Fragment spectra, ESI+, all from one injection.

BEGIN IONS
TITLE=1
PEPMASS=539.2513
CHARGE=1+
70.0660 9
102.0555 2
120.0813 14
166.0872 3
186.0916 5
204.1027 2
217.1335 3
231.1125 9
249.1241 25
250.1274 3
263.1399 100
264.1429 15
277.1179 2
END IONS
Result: Composition C28H35N4O7+; not identified further. Confidence 1.00. Retention 237 s.
Peak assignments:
  263.1399: C14H19N2O3+
  249.1241: C13H17N2O3+
  186.0916: C12H12NO+
  120.0813: C8H10N+
  70.0660: C4H8N+

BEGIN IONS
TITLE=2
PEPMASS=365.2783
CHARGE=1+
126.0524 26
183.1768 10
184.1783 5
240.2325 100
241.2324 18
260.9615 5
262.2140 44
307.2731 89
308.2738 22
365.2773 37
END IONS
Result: Lauramidopropyl betaine, CCCCCCCCCCCC(=O)NCCC[N+](C)(C)CC(=O)[O-] or a close isomer (C19H38N2O3, [M+Na]+). Class: Carboxylic acids and derivatives. Confidence 0.97. Retention 321 s.
Peak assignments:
  365.2773: C19H38N2NaO3+ (precursor)
  307.2731: C17H36N2NaO+ (loss of C2H2O2)
  240.2325: C15H30NO+
  126.0524: C4H9NNaO2+
Ranked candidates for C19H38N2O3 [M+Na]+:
  Lauramidopropyl betaine, CCCCCCCCCCCC(=O)NCCC[N+](C)(C)CC(=O)[O-] 97%
  none of these 3%

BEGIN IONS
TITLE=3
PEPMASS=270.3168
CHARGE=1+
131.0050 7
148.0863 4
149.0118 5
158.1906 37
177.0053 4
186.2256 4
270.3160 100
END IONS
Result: Composition C18H40N+; not identified further. Class: Organonitrogen compounds. Confidence 0.91. Retention 370 s.
Peak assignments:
  270.3160: C18H40N+ (precursor)
  158.1906: C10H24N+

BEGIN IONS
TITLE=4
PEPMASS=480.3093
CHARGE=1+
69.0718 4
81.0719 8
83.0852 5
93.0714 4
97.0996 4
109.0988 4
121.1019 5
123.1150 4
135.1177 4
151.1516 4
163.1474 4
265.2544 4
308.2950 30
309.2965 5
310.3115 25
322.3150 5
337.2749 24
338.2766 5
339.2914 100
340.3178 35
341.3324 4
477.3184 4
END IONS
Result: lysophosphatidylethanolamine; LPE 18:1; C23H46NO7P; [M+H]+. Retention 383 s.
Peak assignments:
  339.2914: C21H39O3+
  337.2749: C21H37O3+
  310.3115: C20H40NO+
  308.2950: C20H38NO+
  265.2544: C18H33O+
  135.1177: C10H15+
  121.1019: C9H13+
  83.0852: C6H11+

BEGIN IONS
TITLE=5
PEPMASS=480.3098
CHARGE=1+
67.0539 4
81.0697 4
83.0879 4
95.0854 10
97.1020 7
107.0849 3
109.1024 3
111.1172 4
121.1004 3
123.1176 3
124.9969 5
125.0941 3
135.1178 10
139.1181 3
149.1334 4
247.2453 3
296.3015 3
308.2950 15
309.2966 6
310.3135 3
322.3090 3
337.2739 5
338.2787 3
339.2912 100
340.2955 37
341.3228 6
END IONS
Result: Fragments are those of a lysophosphatidylethanolamine. Mass fits LPE 18:1, C23H46NO7P, as [M+H]+. Retention 388 s.
Peak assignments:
  339.2912: C21H39O3+
  337.2739: C21H37O3+
  308.2950: C20H38NO+
  135.1178: C10H15+
  111.1172: C8H15+
  97.1020: C7H13+
  95.0854: C7H11+

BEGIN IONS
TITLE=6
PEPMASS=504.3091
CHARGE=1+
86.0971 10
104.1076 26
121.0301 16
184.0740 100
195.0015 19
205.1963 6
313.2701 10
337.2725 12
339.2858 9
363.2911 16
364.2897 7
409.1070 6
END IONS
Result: Ion formula probably C25H47NO7P+. Class: Glycerophospholipids. Confidence 0.85. Retention 390 s.
Peak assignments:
  363.2911: C23H39O3+
  205.1963: C15H25+
  184.0740: C5H15NO4P+
  104.1076: C5H14NO+
  86.0971: C5H12N+

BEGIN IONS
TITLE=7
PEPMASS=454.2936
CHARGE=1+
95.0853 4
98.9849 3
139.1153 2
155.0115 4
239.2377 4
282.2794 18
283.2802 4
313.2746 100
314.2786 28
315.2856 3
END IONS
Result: Level 3: LPE 16:0 | C21H44NO7P | [M+H]+. Retention 391 s.
Peak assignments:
  313.2746: C19H37O3+
  282.2794: C18H36NO+
  239.2377: C16H31O+
  155.0115: C3H8O5P+
  95.0853: C7H11+

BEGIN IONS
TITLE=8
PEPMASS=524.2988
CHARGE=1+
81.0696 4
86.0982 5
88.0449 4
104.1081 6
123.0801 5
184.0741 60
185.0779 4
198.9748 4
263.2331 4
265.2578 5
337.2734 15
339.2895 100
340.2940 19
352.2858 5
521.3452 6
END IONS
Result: C24H47NO9P+; most likely C24H46NO9P as [M+H]+. No structure assigned. Class: Glycerophospholipids. Confidence 0.96. Retention 392 s.
Peak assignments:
  352.2858: C21H38NO3+
  339.2895: C21H39O3+
  184.0741: C5H15NO4P+
  123.0801: C8H11O+
  104.1081: C5H14NO+
  81.0696: C6H9+

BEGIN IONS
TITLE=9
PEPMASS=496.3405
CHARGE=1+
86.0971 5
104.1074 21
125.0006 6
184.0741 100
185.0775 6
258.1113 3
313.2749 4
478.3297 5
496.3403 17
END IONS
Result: lysophosphatidylcholine; LPC 16:0; C24H50NO7P; [M+H]+. Retention 398 s.
Peak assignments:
  496.3403: C24H51NO7P+ (precursor)
  478.3297: C24H49NO6P+ (loss of H2O)
  313.2749: C19H37O3+
  184.0741: C5H15NO4P+
  125.0006: C2H6O4P+
  104.1074: C5H14NO+
  86.0971: C5H12N+

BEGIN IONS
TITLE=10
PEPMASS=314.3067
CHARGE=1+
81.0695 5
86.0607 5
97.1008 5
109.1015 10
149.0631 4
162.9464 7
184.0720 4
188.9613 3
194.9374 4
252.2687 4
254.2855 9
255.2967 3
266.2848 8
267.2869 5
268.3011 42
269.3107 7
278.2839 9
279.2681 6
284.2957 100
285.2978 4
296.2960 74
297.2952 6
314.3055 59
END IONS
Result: Composition C19H40NO2+; not identified further. Confidence 1.00. Retention 400 s.
Peak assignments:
  314.3055: C19H40NO2+ (precursor)
  296.2960: C19H38NO+ (loss of H2O)
  284.2957: C18H38NO+ (loss of CH2O)
  268.3011: C18H38N+ (loss of CH2O2)
  266.2848: C18H36N+ (loss of CH4O2)
  254.2855: C17H36N+ (loss of C2H4O2)
  109.1015: C8H13+
  97.1008: C7H13+
  86.0607: C4H8NO+
  81.0695: C6H9+
Ranked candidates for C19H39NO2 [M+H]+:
  2-amino-1-hydroxynonadecan-3-one, CCCCCCCCCCCCCCCCC(=O)C(N)CO 21%
  none of these 79%

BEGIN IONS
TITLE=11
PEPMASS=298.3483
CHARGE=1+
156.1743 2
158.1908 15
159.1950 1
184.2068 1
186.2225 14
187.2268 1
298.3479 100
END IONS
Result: Composition C20H44N+; not identified further. Class: Organonitrogen compounds. Confidence 1.00. Retention 403 s.
Peak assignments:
  298.3479: C20H44N+ (precursor)
  186.2225: C12H28N+
  184.2068: C12H26N+
  158.1908: C10H24N+

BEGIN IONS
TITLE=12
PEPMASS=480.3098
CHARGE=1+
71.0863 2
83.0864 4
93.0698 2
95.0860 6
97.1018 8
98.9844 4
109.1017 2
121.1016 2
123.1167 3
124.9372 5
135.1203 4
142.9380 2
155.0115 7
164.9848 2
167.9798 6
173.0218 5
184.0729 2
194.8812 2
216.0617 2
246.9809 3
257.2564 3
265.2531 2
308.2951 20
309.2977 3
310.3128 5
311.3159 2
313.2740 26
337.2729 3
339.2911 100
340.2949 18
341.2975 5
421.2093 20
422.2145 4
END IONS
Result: Fragments are those of a lysophosphatidylethanolamine. Mass fits LPE 18:1, C23H46NO7P, as [M+H]+. Double-bond position and branching are not determined. Retention 403 s.
Peak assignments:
  339.2911: C21H39O3+
  313.2740: C19H37O3+
  310.3128: C20H40NO+
  308.2951: C20H38NO+
  173.0218: C3H10O6P+
  155.0115: C3H8O5P+
  97.1018: C7H13+
  95.0860: C7H11+

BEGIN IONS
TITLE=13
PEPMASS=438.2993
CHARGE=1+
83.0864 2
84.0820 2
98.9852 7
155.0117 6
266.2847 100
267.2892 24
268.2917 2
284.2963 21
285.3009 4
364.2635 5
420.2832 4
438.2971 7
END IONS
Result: Lipid LPE O-16:1 (C21H44NO6P, [M+H]+), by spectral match. Double-bond position and branching are not determined. Compound class: ether lysophosphatidylethanolamine. Retention 404 s.
Peak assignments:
  438.2971: C21H45NO6P+ (precursor)
  364.2635: C18H39NO4P+ (loss of C3H6O2)
  284.2963: C18H38NO+
  266.2847: C18H36N+
  155.0117: C3H8O5P+
  98.9852: H4O4P+
  84.0820: C5H10N+
  83.0864: C6H11+

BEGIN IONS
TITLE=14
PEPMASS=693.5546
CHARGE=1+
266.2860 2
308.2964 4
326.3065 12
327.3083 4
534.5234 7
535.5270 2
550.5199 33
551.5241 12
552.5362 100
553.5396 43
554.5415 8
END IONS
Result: [M+H]+ of PE-Cer 35:0;O3, C37H77N2O7P. Confidence 0.90. Retention 407 s.
Peak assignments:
  552.5362: C35H70NO3+
  550.5199: C35H68NO3+
  326.3065: C20H40NO2+
  308.2964: C20H38NO+

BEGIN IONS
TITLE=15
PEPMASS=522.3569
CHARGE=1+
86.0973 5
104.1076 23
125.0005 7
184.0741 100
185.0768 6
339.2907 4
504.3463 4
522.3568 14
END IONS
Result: Fragments are those of a lysophosphatidylcholine. Mass fits LPC 18:1, C26H52NO7P, as [M+H]+. Retention 409 s.
Peak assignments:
  522.3568: C26H53NO7P+ (precursor)
  504.3463: C26H51NO6P+ (loss of H2O)
  184.0741: C5H15NO4P+
  125.0005: C2H6O4P+
  104.1076: C5H14NO+
  86.0973: C5H12N+

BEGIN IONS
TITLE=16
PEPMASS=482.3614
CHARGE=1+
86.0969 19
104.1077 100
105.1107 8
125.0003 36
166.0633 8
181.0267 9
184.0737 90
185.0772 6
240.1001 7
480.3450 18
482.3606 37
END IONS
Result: Lipid LPC O-16:0 (C24H52NO6P, [M+H]+), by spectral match. Compound class: ether lysophosphatidylcholine. Retention 411 s.
Peak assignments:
  482.3606: C24H53NO6P+ (precursor)
  184.0737: C5H15NO4P+
  166.0633: C5H13NO3P+
  125.0003: C2H6O4P+
  104.1077: C5H14NO+
  86.0969: C5H12N+

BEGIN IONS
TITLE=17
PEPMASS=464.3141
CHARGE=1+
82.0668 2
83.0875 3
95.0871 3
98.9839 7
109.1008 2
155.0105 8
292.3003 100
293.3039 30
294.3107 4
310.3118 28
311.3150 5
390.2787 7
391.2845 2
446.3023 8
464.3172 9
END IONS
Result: C23H47NO6P+; most likely C23H46NO6P as [M+H]+. No structure assigned. Class: Glycerophospholipids. Confidence 0.99. Retention 412 s.
Peak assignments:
  464.3172: C23H47NO6P+ (precursor)
  390.2787: C20H41NO4P+ (loss of C3H6O2)
  310.3118: C20H40NO+
  292.3003: C20H38N+
  155.0105: C3H8O5P+
  98.9839: H4O4P+
Ranked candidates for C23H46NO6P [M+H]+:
  CCCCCC=CCC=CCCCCCCCCNCCOP(=O)(O)OCC(O)CO (in silico) 14%
  none of these 86%

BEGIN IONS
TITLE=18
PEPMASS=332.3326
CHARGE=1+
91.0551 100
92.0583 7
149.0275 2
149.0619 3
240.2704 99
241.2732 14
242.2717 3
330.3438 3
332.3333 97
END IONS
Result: Benzyl-dimethyl-tetradecylammonium, CCCCCCCCCCCCCC[N+](C)(C)Cc1ccccc1 or a close isomer (C23H42N, [M]+). Class: Benzene and substituted derivatives. Confidence 0.97. Retention 416 s.
Peak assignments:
  332.3333: C23H42N+ (precursor)
  240.2704: C16H34N+ (loss of C7H8)
  91.0551: C7H7+
Ranked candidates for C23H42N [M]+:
  Benzyl-dimethyl-tetradecylammonium, CCCCCCCCCCCCCC[N+](C)(C)Cc1ccccc1 97%
  none of these 3%

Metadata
Organism or sample type: Homo sapiens
Mass spectrometer: maXis
Preparation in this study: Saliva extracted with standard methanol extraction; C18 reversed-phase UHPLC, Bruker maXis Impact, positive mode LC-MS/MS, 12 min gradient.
Sample: material: saliva; extract: methanol; time: time point 3
Data set: SEED - Saliva Metabolomics
Keywords: SEED, Saliva
